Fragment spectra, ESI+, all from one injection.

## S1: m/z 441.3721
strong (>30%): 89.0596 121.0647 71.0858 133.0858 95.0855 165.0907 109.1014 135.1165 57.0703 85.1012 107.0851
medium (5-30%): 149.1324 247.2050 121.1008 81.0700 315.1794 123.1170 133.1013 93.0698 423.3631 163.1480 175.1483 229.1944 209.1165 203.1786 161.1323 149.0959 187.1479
Fragments: 165.0907 C10H13O2+, 121.0647 C8H9O+, 95.0855 C7H11+, 71.0858 C5H11+. The ion is C30H49O2+. Confidence 1.00. Eluted at 414 s.

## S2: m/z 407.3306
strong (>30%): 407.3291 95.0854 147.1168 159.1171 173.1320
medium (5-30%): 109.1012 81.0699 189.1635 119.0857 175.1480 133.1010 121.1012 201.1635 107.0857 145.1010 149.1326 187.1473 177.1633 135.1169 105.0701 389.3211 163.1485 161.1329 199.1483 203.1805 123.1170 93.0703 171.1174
Peaks explained: 147.1168 C11H15+, 95.0854 C7H11+. The ion is C29H43O+. Confidence 0.99. Eluted at 415 s.

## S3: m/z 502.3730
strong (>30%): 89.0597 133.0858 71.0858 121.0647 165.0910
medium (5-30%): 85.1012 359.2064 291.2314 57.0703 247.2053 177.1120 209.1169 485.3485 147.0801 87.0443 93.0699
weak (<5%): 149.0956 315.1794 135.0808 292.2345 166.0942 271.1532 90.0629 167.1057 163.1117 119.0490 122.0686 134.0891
Fragment formulas: 121.0647 C8H9O+, 71.0858 C5H11+. The ion is C27H52NO7+. Class: Benzene and substituted derivatives. Confidence 1.00. Eluted at 414 s.

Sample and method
Sample origin: Mus musculus
Instrument: Q Exactive
Preparation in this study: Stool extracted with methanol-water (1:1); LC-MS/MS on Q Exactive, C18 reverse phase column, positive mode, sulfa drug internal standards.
Sample: time: surgery; method: C18 reverse phase, positive mode, Q Exactive; latitude and longitude as deposited: 42.06 N, 87.67 W; strain: C57BL/6N; extract: methanol-water (1:1); treatment: BBS (control); material: stool; sleep: ad libitum
Dataset: ONR Primary - Stool
Keywords: sleep, GNPS, ONR, Stool, Metabolomics
